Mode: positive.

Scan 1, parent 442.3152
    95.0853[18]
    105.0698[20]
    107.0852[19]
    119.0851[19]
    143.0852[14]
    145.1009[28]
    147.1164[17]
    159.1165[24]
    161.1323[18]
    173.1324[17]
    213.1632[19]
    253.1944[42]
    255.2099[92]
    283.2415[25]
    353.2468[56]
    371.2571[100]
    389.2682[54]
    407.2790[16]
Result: C24H44NO6+; most likely C24H40O6 as [M+NH4]+. No structure assigned. Retention time: 5.7 min.
Peak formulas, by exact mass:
  95.0853 C7H11+
  105.0698 C8H9+
  107.0852 C8H11+
  119.0851 C9H11+
  143.0852 C11H11+
  145.1009 C11H13+
  147.1164 C11H15+
  159.1165 C12H15+
  161.1323 C12H17+
  173.1324 C13H17+
  213.1632 C16H21+
  283.2415 C21H31+
  353.2468 C24H33O2+ (loss of H11NO4)
  371.2571 C24H35O3+ (loss of H9NO3)
  389.2682 C24H37O4+ (loss of 2 H2O + NH3)
  407.2790 C24H39O5+ (loss of H2O + NH3)
Ranked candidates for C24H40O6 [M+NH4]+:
  1b,3a,7b-Trihydroxy-5b-cholanoic acid, CC12CCC3C(C(O)CC4CC(O)CC(O)C43C)C1CCC2C(O)CCCC(=O)O, p=0.05
  CC(CC(O)C(=O)O)C1CC(O)C2C3C(O)CC4CC(O)CCC4(C)C3CCC12C, p=0.04
  CC(C(O)CC(=O)O)C1CCC2C3C(O)CC4CC(O)CCC4(C)C3CC(O)C12C, p=0.03
  not listed, p=0.88

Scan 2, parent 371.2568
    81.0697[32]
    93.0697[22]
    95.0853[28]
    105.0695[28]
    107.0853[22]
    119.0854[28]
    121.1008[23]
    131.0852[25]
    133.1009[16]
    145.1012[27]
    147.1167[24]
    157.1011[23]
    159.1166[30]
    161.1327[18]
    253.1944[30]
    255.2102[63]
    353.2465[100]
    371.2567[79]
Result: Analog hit: 9-acetyl-17-hydroxy-10,14-dimethyl-20-oxahexacyclo[11.9.0.0<2,10>.0<4,9>.0<14, 19>.0<19,21>]docosane | CC(=O)C12CCCCC1CC1C3CC4OC45CC(O)CCC5(C)C3CCC12C | [M+H-H2O]+ | delta +1.9793 | +O -CH2. 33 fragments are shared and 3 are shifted. That gives C24H35O3+. The link is tentative. Co-elutes with scan 1, which gives this ion as a fragment: possibly formed in the source. Retention time: 5.7 min.
Peak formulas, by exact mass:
  81.0697 C6H9+
  93.0697 C7H9+
  95.0853 C7H11+
  105.0695 C8H9+
  107.0853 C8H11+
  119.0854 C9H11+
  121.1008 C9H13+
  131.0852 C10H11+
  133.1009 C10H13+
  145.1012 C11H13+
  147.1167 C11H15+
  157.1011 C12H13+
  159.1166 C12H15+
  161.1327 C12H17+
  353.2465 C24H33O2+ (loss of H2O)
  371.2567 precursor

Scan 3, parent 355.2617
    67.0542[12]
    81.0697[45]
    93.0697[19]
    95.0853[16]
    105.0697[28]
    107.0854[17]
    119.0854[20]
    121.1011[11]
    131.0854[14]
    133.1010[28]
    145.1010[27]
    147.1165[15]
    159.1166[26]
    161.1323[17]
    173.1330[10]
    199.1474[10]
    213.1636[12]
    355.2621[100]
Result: Ion formula C24H35O2+; adduct and structure open. May be an in-source fragment. Retention time: 5.7 min.
Peak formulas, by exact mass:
  67.0542 C5H7+
  81.0697 C6H9+
  93.0697 C7H9+
  95.0853 C7H11+
  105.0697 C8H9+
  107.0854 C8H11+
  119.0854 C9H11+
  121.1011 C9H13+
  131.0854 C10H11+
  133.1010 C10H13+
  145.1010 C11H13+
  147.1165 C11H15+
  159.1166 C12H15+
  161.1323 C12H17+
  173.1330 C13H17+
  199.1474 C15H19+
  213.1636 C16H21+
  355.2621 precursor

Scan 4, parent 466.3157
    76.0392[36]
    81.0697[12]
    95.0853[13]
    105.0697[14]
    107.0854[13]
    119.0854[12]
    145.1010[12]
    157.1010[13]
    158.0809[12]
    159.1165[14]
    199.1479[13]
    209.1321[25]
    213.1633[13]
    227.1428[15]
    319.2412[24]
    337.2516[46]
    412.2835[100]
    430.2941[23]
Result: glycocholic acid, C26H43NO6, [M+H]+, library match (level 2). SMILES CC(CCC(=O)NCC(=O)O)C1CCC2C3C(O)CC4CC(O)CCC4(C)C3CC(O)C12C. Retention time: 5.7 min.
Peak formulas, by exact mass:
  76.0392 C2H6NO2+
  81.0697 C6H9+
  95.0853 C7H11+
  105.0697 C8H9+
  107.0854 C8H11+
  119.0854 C9H11+
  145.1010 C11H13+
  157.1010 C12H13+
  158.0809 C7H12NO3+ (piece *C(C)CCC(=O)NCC(=O)O)
  159.1165 C12H15+
  199.1479 C15H19+
  209.1321 C16H17+
  213.1633 C16H21+
  227.1428 C16H19O+
  319.2412 C24H31+
  337.2516 C24H33O+
  412.2835 C26H38NO3+ (loss of 3 H2O)
  430.2941 C26H40NO4+ (loss of 2 H2O)

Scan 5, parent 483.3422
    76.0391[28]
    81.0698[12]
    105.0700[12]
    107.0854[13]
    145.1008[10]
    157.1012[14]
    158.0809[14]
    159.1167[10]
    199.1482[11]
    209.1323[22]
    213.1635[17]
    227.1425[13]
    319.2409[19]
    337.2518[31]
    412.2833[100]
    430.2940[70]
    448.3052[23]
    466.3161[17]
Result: Level 3: C26H43NO6 | [M+NH4]+ | glycocholic acid or isomer | CC(CCC(=O)NCC(=O)O)C1CCC2C3C(O)CC4CC(O)CCC4(C)C3CC(O)C12C. Retention time: 5.7 min.
Peak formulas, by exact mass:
  76.0391 C2H6NO2+
  81.0698 C6H9+
  105.0700 C8H9+
  107.0854 C8H11+
  145.1008 C11H13+
  157.1012 C12H13+
  158.0809 C7H12NO3+
  159.1167 C12H15+
  199.1482 C15H19+
  209.1323 C16H17+
  213.1635 C16H21+
  227.1425 C16H19O+
  319.2409 C24H31+
  337.2518 C24H33O+
  412.2833 C26H38NO3+ (loss of H9NO3)

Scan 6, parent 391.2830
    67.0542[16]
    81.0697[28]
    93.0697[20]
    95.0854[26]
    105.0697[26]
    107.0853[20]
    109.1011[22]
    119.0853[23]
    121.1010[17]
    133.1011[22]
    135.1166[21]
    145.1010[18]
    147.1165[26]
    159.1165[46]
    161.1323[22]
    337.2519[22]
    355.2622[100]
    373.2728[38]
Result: Ion formula C24H39O4+; adduct and structure open. Retention time: 5.7 min.
Peak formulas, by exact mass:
  67.0542 C5H7+
  81.0697 C6H9+
  93.0697 C7H9+
  95.0854 C7H11+
  105.0697 C8H9+
  107.0853 C8H11+
  109.1011 C8H13+
  119.0853 C9H11+
  121.1010 C9H13+
  133.1011 C10H13+
  135.1166 C10H15+
  145.1010 C11H13+
  147.1165 C11H15+
  159.1165 C12H15+
  161.1323 C12H17+
  337.2519 C24H33O+ (loss of 3 H2O)
  355.2622 C24H35O2+ (loss of 2 H2O)
  373.2728 C24H37O3+ (loss of H2O)

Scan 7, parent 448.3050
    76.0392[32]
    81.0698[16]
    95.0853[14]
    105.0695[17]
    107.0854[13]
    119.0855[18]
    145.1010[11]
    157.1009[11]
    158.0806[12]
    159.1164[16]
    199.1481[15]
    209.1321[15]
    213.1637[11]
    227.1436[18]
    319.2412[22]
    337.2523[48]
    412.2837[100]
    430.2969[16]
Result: Ion formula C26H42NO5+; adduct and structure open. Class: Steroids and steroid derivatives. Co-elutes with scan 5, which gives this ion as a fragment: possibly formed in the source. Retention time: 5.7 min.
Peak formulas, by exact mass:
  76.0392 C2H6NO2+
  81.0698 C6H9+
  95.0853 C7H11+
  105.0695 C8H9+
  107.0854 C8H11+
  119.0855 C9H11+
  145.1010 C11H13+
  157.1009 C12H13+
  158.0806 C7H12NO3+
  159.1164 C12H15+
  199.1481 C15H19+
  209.1321 C16H17+
  213.1637 C16H21+
  227.1436 C16H19O+
  319.2412 C24H31+
  337.2523 C24H33O+
  412.2837 C26H38NO3+ (loss of 2 H2O)

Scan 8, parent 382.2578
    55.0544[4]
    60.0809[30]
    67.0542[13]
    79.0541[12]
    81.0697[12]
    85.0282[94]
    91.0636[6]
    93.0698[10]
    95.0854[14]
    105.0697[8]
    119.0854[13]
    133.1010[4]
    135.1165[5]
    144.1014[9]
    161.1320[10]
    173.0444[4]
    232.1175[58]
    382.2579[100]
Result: Level 3: CAR 14:3;O | C21H35NO5 | [M+H]+. Retention time: 5.7 min.
Peak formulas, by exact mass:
  55.0544 C4H7+
  60.0809 C3H10N+
  67.0542 C5H7+
  79.0541 C6H7+
  81.0697 C6H9+
  85.0282 C4H5O2+
  93.0698 C7H9+
  95.0854 C7H11+
  105.0697 C8H9+
  119.0854 C9H11+
  133.1010 C10H13+
  135.1165 C10H15+
  144.1014 C7H14NO2+
  161.1320 C12H17+
  173.0444 C7H9O5+
  232.1175 C10H18NO5+
  382.2579 precursor

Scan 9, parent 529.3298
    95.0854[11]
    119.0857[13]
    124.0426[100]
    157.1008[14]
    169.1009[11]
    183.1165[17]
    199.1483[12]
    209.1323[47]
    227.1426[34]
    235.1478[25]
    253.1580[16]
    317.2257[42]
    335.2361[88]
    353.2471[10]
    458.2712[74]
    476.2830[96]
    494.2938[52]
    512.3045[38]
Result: Level 3: related to the [M+NH4]+ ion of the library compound, CC(CCC(=O)NCCS(=O)(=O)O)C1CCC2C3C(O)CC4CC(=O)CCC4(C)C3CC(O)C12C, with +CH2 -O (-1.9793 Da). 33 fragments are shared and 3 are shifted. Formula C27H45NO6S, [M+NH4]+. The link is tentative. Retention time: 5.7 min.
Peak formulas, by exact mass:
  95.0854 C7H11+
  119.0857 C9H11+
  124.0426 C3H10NO2S+
  157.1008 C12H13+
  169.1009 C13H13+
  183.1165 C14H15+
  199.1483 C15H19+
  227.1426 C16H19O+

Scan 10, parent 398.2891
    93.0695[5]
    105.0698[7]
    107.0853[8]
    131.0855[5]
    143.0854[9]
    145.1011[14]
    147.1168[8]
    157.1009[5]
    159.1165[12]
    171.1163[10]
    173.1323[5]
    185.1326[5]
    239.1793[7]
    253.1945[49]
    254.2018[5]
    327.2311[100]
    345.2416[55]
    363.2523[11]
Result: Ion formula C22H40NO5+; adduct and structure open. Retention time: 5.7 min.
Peak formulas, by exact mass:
  93.0695 C7H9+
  105.0698 C8H9+
  107.0853 C8H11+
  131.0855 C10H11+
  143.0854 C11H11+
  145.1011 C11H13+
  147.1168 C11H15+
  157.1009 C12H13+
  159.1165 C12H15+
  171.1163 C13H15+
  173.1323 C13H17+
  185.1326 C14H17+
  253.1945 C19H25+
  327.2311 C22H31O2+ (loss of H9NO3)
  345.2416 C22H33O3+ (loss of 2 H2O + NH3)
  363.2523 C22H35O4+ (loss of H2O + NH3)

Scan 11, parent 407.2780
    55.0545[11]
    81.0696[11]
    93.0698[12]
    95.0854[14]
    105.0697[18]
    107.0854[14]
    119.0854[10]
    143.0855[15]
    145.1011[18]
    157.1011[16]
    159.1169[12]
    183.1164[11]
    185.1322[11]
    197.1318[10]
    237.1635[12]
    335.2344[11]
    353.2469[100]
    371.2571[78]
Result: Ion formula C24H39O5+; adduct and structure open. Retention time: 5.7 min.
Peak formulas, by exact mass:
  55.0545 C4H7+
  81.0696 C6H9+
  93.0698 C7H9+
  95.0854 C7H11+
  105.0697 C8H9+
  107.0854 C8H11+
  119.0854 C9H11+
  143.0855 C11H11+
  145.1011 C11H13+
  157.1011 C12H13+
  159.1169 C12H15+
  183.1164 C14H15+
  185.1322 C14H17+
  197.1318 C15H17+
  353.2469 C24H33O2+ (loss of 3 H2O)
  371.2571 C24H35O3+ (loss of 2 H2O)

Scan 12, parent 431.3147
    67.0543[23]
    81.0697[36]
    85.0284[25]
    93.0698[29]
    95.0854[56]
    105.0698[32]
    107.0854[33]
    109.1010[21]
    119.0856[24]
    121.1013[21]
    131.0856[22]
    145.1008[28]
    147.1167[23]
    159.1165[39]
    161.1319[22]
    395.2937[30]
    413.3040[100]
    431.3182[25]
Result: Ion formula C27H43O4+; adduct and structure open. Retention time: 5.7 min.
Peak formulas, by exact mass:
  67.0543 C5H7+
  81.0697 C6H9+
  85.0284 C4H5O2+
  93.0698 C7H9+
  95.0854 C7H11+
  105.0698 C8H9+
  107.0854 C8H11+
  109.1010 C8H13+
  119.0856 C9H11+
  121.1013 C9H13+
  131.0856 C10H11+
  145.1008 C11H13+
  147.1167 C11H15+
  159.1165 C12H15+
  161.1319 C12H17+
  395.2937 C27H39O2+ (loss of 2 H2O)
  413.3040 C27H41O3+ (loss of H2O)
  431.3182 precursor

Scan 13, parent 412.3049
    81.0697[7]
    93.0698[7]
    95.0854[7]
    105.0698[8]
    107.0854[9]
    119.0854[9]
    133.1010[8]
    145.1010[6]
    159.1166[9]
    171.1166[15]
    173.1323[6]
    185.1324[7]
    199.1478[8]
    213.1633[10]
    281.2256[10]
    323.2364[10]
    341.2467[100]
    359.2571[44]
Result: Ion formula C23H42NO5+; adduct and structure open. Class: Steroids and steroid derivatives. Retention time: 5.7 min.
Peak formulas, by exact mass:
  81.0697 C6H9+
  93.0698 C7H9+
  95.0854 C7H11+
  105.0698 C8H9+
  107.0854 C8H11+
  119.0854 C9H11+
  133.1010 C10H13+
  145.1010 C11H13+
  159.1166 C12H15+
  171.1166 C13H15+
  173.1323 C13H17+
  185.1324 C14H17+
  199.1478 C15H19+
  213.1633 C16H21+
  281.2256 C21H29+
  323.2364 C23H31O+ (loss of H11NO4)
  341.2467 C23H33O2+ (loss of H9NO3)
  359.2571 C23H35O3+ (loss of 2 H2O + NH3)

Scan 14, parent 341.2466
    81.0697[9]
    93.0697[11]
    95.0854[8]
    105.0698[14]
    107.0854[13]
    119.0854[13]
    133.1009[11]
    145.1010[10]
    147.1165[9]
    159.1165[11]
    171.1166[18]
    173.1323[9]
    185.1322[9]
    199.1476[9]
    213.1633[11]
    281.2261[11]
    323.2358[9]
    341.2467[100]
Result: Ion formula C23H33O2+; adduct and structure open. Retention time: 5.8 min.
Peak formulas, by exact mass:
  81.0697 C6H9+
  93.0697 C7H9+
  95.0854 C7H11+
  105.0698 C8H9+
  107.0854 C8H11+
  119.0854 C9H11+
  133.1009 C10H13+
  145.1010 C11H13+
  147.1165 C11H15+
  159.1165 C12H15+
  171.1166 C13H15+
  173.1323 C13H17+
  185.1322 C14H17+
  199.1476 C15H19+
  213.1633 C16H21+
  281.2261 C21H29+ (loss of C2H4O2)
  323.2358 C23H31O+ (loss of H2O)
  341.2467 precursor

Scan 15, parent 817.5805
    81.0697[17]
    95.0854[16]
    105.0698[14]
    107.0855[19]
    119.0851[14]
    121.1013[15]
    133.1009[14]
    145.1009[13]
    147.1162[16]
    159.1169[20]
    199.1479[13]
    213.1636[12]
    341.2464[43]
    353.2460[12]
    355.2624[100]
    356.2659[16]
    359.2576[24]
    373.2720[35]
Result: Ion formula C48H81O10+; adduct and structure open. Class: Steroids and steroid derivatives. Retention time: 5.8 min.
Peak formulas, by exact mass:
  81.0697 C6H9+
  95.0854 C7H11+
  105.0698 C8H9+
  107.0855 C8H11+
  119.0851 C9H11+
  121.1013 C9H13+
  133.1009 C10H13+
  145.1009 C11H13+
  147.1162 C11H15+
  159.1169 C12H15+
  199.1479 C15H19+
  213.1636 C16H21+
  341.2464 C23H33O2+
  353.2460 C24H33O2+
  355.2624 C24H35O2+
  359.2576 C23H35O3+
  373.2720 C24H37O3+
Ranked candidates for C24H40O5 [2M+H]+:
  cholic acid, CC(CCC(=O)O)C1CCC2C3C(O)CC4CC(O)CCC4(C)C3CC(O)C12C, p=0.30
  avicholic acid, CC(CCC(=O)O)C1C(O)CC2C3C(O)CC4CC(O)CCC4(C)C3CCC21C, p=0.09
  COC1CC2C(C(O)CC3CC(O)CCC32C)C2CCC(C(C)CC(=O)O)C12C, p=0.05
  Cygnocholic acid, CC(CCC(=O)O)C1CC(O)C2C3C(O)CC4CC(O)CCC4(C)C3CCC12C, p=0.05
  CC(CCC(=O)O)C1(O)CCC2C3C(O)CC4CC(O)CCC4(C)C3CCC21C, p=0.03
  not listed, p=0.48

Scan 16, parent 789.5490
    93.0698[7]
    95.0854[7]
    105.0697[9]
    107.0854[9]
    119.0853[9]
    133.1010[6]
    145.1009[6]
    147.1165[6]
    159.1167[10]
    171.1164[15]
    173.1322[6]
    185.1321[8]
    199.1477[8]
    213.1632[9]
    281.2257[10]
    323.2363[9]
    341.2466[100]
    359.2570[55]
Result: Ion formula C46H77O10+; adduct and structure open. Class: Steroids and steroid derivatives. Retention time: 5.8 min.
Peak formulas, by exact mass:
  93.0698 C7H9+
  95.0854 C7H11+
  105.0697 C8H9+
  107.0854 C8H11+
  119.0853 C9H11+
  133.1010 C10H13+
  145.1009 C11H13+
  147.1165 C11H15+
  159.1167 C12H15+
  171.1164 C13H15+
  173.1322 C13H17+
  185.1321 C14H17+
  199.1477 C15H19+
  213.1632 C16H21+
  281.2257 C21H29+
  323.2363 C23H31O+
  341.2466 C23H33O2+
  359.2570 C23H35O3+
Ranked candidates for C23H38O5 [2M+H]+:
  Norcholic acid, CC(CC(=O)O)C1CCC2C3C(O)CC4CC(O)CCC4(C)C3CC(O)C12C, p=0.30
  Noravicholic acid, CC(CC(=O)O)C1C(O)CC2C3C(O)CC4CC(O)CCC4(C)C3CCC21C, p=0.16
  not listed, p=0.54

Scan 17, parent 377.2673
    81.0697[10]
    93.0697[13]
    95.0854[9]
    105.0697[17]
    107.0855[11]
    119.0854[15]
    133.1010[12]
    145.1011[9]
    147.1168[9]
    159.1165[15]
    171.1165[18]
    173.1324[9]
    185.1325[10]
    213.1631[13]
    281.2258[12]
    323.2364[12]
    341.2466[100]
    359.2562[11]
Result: Ion formula C23H37O4+; adduct and structure open. Retention time: 5.8 min.
Peak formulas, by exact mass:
  81.0697 C6H9+
  93.0697 C7H9+
  95.0854 C7H11+
  105.0697 C8H9+
  107.0855 C8H11+
  119.0854 C9H11+
  133.1010 C10H13+
  145.1011 C11H13+
  147.1168 C11H15+
  159.1165 C12H15+
  171.1165 C13H15+
  173.1324 C13H17+
  185.1325 C14H17+
  213.1631 C16H21+
  281.2258 C21H29+ (loss of C2H8O4)
  323.2364 C23H31O+ (loss of 3 H2O)
  341.2466 C23H33O2+ (loss of 2 H2O)
  359.2562 C23H35O3+ (loss of H2O)

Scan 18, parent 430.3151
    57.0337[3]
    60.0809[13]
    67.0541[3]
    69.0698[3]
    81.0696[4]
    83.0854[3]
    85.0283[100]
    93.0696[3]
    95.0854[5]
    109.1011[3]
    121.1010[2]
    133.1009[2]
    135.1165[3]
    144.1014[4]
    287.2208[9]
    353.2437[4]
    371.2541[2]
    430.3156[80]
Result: [M+H]+ of CAR 16:1;O2, C23H43NO6 (rule-based lipid annotation). The places of the oxygens and of any double bond are not determined. Retention time: 5.8 min.
Peak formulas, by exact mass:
  60.0809 C3H10N+
  85.0283 C4H5O2+
  95.0854 C7H11+
  287.2208 C16H31O4+
  430.3156 precursor

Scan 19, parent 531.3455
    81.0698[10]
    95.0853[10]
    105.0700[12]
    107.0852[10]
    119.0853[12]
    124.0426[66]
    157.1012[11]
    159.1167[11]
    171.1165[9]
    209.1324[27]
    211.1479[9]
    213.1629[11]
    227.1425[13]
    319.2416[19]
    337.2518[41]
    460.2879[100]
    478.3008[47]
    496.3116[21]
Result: C27H51N2O6S+; most likely C27H47NO6S as [M+NH4]+. No structure assigned. Retention time: 5.8 min.
Peak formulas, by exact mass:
  81.0698 C6H9+
  95.0853 C7H11+
  105.0700 C8H9+
  107.0852 C8H11+
  119.0853 C9H11+
  124.0426 C3H10NO2S+
  157.1012 C12H13+
  159.1167 C12H15+
  171.1165 C13H15+
  211.1479 C16H19+
  213.1629 C16H21+
  227.1425 C16H19O+
  460.2879 C27H42NO3S+ (loss of H9NO3)
Ranked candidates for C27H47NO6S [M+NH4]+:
  CC(CCC(=O)NCCS(C)(=O)=O)C1CCC2C3C(O)CC4CC(O)CCC4(C)C3CC(O)C12C, p=0.45
  not listed, p=0.55

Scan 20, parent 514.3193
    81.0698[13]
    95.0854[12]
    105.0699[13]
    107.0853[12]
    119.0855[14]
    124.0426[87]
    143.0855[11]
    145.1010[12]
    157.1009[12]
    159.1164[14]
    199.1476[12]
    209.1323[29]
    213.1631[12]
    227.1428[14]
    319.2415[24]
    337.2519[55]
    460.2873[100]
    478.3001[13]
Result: C27H48NO6S+; most likely C27H47NO6S as [M+H]+. No structure assigned. Retention time: 5.8 min.
Peak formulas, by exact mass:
  81.0698 C6H9+
  95.0854 C7H11+
  105.0699 C8H9+
  107.0853 C8H11+
  119.0855 C9H11+
  124.0426 C3H10NO2S+
  143.0855 C11H11+
  145.1010 C11H13+
  157.1009 C12H13+
  159.1164 C12H15+
  199.1476 C15H19+
  209.1323 C16H17+
  213.1631 C16H21+
  227.1428 C16H19O+
  319.2415 C24H31+
  337.2519 C24H33O+
  460.2873 C27H42NO3S+ (loss of 3 H2O)
Ranked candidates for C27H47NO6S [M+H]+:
  CC(CCC(=O)NCCS(C)(=O)=O)C1CCC2C3C(O)CC4CC(O)CCC4(C)C3CC(O)C12C, p=0.45
  CC(CCC(=O)NCCS(C)(=O)=O)C1CCC2C3C(O)C(O)C4CC(O)CCC4(C)C3CCC12C (in silico), p=0.04
  not listed, p=0.51

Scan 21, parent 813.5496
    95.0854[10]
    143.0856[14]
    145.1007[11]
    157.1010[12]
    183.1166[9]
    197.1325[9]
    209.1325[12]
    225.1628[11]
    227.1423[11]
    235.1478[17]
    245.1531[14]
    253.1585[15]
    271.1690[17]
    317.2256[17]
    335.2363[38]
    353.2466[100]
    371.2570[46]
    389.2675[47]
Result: Ion formula C48H77O10+; adduct and structure open. Retention time: 5.8 min.
Peak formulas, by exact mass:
  95.0854 C7H11+
  143.0856 C11H11+
  145.1007 C11H13+
  157.1010 C12H13+
  183.1166 C14H15+
  197.1325 C15H17+
  209.1325 C16H17+
  225.1628 C17H21+
  227.1423 C16H19O+
  235.1478 C18H19+
  245.1531 C16H21O2+
  253.1585 C18H21O+
  271.1690 C18H23O2+
  317.2256 C24H29+
  335.2363 C24H31O+
  353.2466 C24H33O2+
  371.2570 C24H35O3+
  389.2675 C24H37O4+

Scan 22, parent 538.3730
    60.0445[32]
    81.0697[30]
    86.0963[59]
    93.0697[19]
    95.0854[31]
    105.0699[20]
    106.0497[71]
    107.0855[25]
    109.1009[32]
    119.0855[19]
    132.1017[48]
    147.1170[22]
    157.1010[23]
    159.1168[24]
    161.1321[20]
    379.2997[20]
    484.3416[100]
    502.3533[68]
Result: C30H52NO7+; most likely C30H51NO7 as [M+H]+. No structure assigned. Retention time: 5.8 min.
Peak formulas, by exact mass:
  60.0445 C2H6NO+
  81.0697 C6H9+
  86.0963 C5H12N+
  93.0697 C7H9+
  95.0854 C7H11+
  105.0699 C8H9+
  106.0497 C3H8NO3+
  107.0855 C8H11+
  109.1009 C8H13+
  119.0855 C9H11+
  132.1017 C6H14NO2+
  147.1170 C11H15+
  157.1010 C12H13+
  159.1168 C12H15+
  161.1321 C12H17+
  379.2997 C27H39O+
  484.3416 C30H46NO4+ (loss of 3 H2O)
  502.3533 C30H48NO5+ (loss of 2 H2O)
Ranked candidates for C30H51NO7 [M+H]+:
  CC(CCCC(C)C1CCC2C3C(O)CC4CC(O)CCC4(C)C3CC(O)C12C)C(=O)NC(CO)C(=O)O (in silico), p=0.15
  not listed, p=0.85

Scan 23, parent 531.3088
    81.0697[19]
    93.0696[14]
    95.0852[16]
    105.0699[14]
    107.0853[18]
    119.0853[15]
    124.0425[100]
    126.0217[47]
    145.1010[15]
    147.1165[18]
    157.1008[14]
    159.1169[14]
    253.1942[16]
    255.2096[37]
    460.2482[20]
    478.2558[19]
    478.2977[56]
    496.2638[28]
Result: C26H47N2O7S+; most likely C26H43NO7S as [M+NH4]+. No structure assigned. Class: Steroids and steroid derivatives. Retention time: 5.9 min.
Peak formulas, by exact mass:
  81.0697 C6H9+
  93.0696 C7H9+
  95.0852 C7H11+
  105.0699 C8H9+
  107.0853 C8H11+
  119.0853 C9H11+
  124.0425 C3H10NO2S+
  126.0217 C2H8NO3S+
  145.1010 C11H13+
  147.1165 C11H15+
  157.1008 C12H13+
  159.1169 C12H15+
  253.1942 C19H25+
  255.2096 C19H27+
  460.2482 C23H40O7S+•

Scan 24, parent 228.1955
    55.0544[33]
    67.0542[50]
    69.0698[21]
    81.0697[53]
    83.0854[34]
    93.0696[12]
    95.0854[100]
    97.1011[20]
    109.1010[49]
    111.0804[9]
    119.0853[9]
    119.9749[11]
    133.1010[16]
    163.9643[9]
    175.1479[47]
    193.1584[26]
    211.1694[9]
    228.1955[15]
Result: Ion formula C13H26NO2+; adduct and structure open. Retention time: 5.9 min.
Peak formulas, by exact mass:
  55.0544 C4H7+
  67.0542 C5H7+
  69.0698 C5H9+
  81.0697 C6H9+
  83.0854 C6H11+
  93.0696 C7H9+
  95.0854 C7H11+
  97.1011 C7H13+
  109.1010 C8H13+
  111.0804 C7H11O+
  119.0853 C9H11+
  133.1010 C10H13+ (loss of C3H13NO2)
  175.1479 C13H19+ (loss of 2 H2O + NH3)
  193.1584 C13H21O+ (loss of H2O + NH3)
  211.1694 C13H23O2+ (loss of NH3)
  228.1955 precursor

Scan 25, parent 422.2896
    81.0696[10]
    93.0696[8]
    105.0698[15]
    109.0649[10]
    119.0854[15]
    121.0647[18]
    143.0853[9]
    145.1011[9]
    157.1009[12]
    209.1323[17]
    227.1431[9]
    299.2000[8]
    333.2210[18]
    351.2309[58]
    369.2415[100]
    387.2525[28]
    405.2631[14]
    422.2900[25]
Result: Tentative composition C24H40NO5+. Retention time: 5.9 min.
Peak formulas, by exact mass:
  81.0696 C6H9+
  93.0696 C7H9+
  105.0698 C8H9+
  109.0649 C7H9O+
  119.0854 C9H11+
  121.0647 C8H9O+
  143.0853 C11H11+
  145.1011 C11H13+
  157.1009 C12H13+
  209.1323 C16H17+
  227.1431 C16H19O+
  333.2210 C24H29O+ (loss of H11NO4)
  351.2309 C24H31O2+ (loss of H9NO3)
  369.2415 C24H33O3+ (loss of 2 H2O + NH3)
  387.2525 C24H35O4+ (loss of H2O + NH3)
  405.2631 C24H37O5+ (loss of NH3)
  422.2900 precursor
Ranked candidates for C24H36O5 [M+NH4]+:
  12alpha-hydroxy-3,7-diketocholanic acid, CC(CCC(=O)O)C1CCC2C3C(=O)CC4CC(=O)CCC4(C)C3CC(O)C12C, p=0.24
  CC(CCC(=O)O)C1CCC2C3CC(=O)C4CC(=O)CCC4(C)C3CC(O)C12C, p=0.04
  not listed, p=0.72

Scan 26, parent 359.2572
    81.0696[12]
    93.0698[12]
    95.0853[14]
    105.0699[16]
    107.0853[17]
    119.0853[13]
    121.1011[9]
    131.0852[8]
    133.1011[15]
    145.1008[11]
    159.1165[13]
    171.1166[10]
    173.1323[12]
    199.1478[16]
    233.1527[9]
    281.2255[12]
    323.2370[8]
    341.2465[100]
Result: Ion formula C23H35O3+; adduct and structure open. Class: Steroids and steroid derivatives. May be an in-source fragment. Retention time: 5.9 min.
Peak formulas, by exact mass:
  81.0696 C6H9+
  93.0698 C7H9+
  95.0853 C7H11+
  105.0699 C8H9+
  107.0853 C8H11+
  119.0853 C9H11+
  121.1011 C9H13+
  131.0852 C10H11+
  133.1011 C10H13+
  145.1008 C11H13+
  159.1165 C12H15+
  171.1166 C13H15+
  173.1323 C13H17+
  199.1478 C15H19+
  233.1527 C15H21O2+
  281.2255 C21H29+ (loss of C2H6O3)
  323.2370 C23H31O+ (loss of 2 H2O)
  341.2465 C23H33O2+ (loss of H2O)

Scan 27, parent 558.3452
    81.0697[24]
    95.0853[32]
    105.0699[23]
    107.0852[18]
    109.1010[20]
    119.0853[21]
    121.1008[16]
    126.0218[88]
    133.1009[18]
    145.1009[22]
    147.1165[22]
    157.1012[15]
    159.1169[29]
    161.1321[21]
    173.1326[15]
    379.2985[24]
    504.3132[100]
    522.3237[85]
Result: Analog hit: Taurodeoxycholic acid | CC(CCC(=O)NCCS(=O)(=O)O)C1CCC2C3CCC4CC(O)CCC4(C)C3CC(O)C12C | [M+H]+ | delta +58.0419 | +C3H6O. (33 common, 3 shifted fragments) Likely C29H51NO7S, observed as [M+H]+. The formula is firmer than the structure. Retention time: 6.0 min.
Peak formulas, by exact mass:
  81.0697 C6H9+
  95.0853 C7H11+
  105.0699 C8H9+
  107.0852 C8H11+
  109.1010 C8H13+
  119.0853 C9H11+
  121.1008 C9H13+
  126.0218 C2H8NO3S+
  133.1009 C10H13+
  145.1009 C11H13+
  147.1165 C11H15+
  157.1012 C12H13+
  159.1169 C12H15+
  161.1321 C12H17+
  173.1326 C13H17+
  379.2985 C27H39O+
  522.3237 C29H48NO5S+ (loss of 2 H2O)

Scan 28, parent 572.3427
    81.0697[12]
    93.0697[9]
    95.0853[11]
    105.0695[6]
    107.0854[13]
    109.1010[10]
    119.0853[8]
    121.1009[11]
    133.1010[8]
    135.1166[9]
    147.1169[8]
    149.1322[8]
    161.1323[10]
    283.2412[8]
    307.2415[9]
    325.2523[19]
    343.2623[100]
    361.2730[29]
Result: C29H50NO10+; most likely C29H46O10 as [M+NH4]+. No structure assigned. Retention time: 6.0 min.
Peak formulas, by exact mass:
  81.0697 C6H9+
  93.0697 C7H9+
  95.0853 C7H11+
  105.0695 C8H9+
  107.0854 C8H11+
  109.1010 C8H13+
  119.0853 C9H11+
  121.1009 C9H13+
  133.1010 C10H13+
  135.1166 C10H15+
  147.1169 C11H15+
  149.1322 C11H17+
  161.1323 C12H17+
  283.2412 C21H31+
  307.2415 C23H31+
  343.2623 C23H35O2+
  361.2730 C23H37O3+
Ranked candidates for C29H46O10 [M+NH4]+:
  CC(CC(=O)O)C1CCC2C3C(O)CC4CC(OC5OC(C(=O)O)C(O)C(O)C5O)CCC4(C)C3CCC12C, p=0.11
  CC(CC(=O)OC1OC(C(=O)O)C(O)C(O)C1O)C1CCC2C3C(O)CC4CC(O)CCC4(C)C3CCC12C, p=0.04
  not listed, p=0.85

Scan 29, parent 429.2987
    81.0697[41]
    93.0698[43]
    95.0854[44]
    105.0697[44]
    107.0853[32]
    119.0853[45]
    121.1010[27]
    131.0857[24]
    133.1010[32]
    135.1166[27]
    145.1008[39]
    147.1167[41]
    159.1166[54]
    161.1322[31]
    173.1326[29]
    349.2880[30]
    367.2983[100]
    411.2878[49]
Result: Ion formula C27H41O4+; adduct and structure open. Retention time: 6.0 min.
Peak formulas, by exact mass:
  81.0697 C6H9+
  93.0698 C7H9+
  95.0854 C7H11+
  105.0697 C8H9+
  107.0853 C8H11+
  119.0853 C9H11+
  121.1010 C9H13+
  131.0857 C10H11+
  133.1010 C10H13+
  135.1166 C10H15+
  145.1008 C11H13+
  147.1167 C11H15+
  159.1166 C12H15+
  161.1322 C12H17+
  173.1326 C13H17+
  349.2880 C26H37+ (loss of CH4O4)
  367.2983 C26H39O+ (loss of CH2O3)
  411.2878 C27H39O3+ (loss of H2O)

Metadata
Source: Mus musculus
Mass spectrometer: Q Exactive
Material: gallbladder
Genotype: Baat knockout
Extract: 70% methanol
Title: BAAT knockout mouse metabolome
Keywords: Mouse, bile acid, BAAT
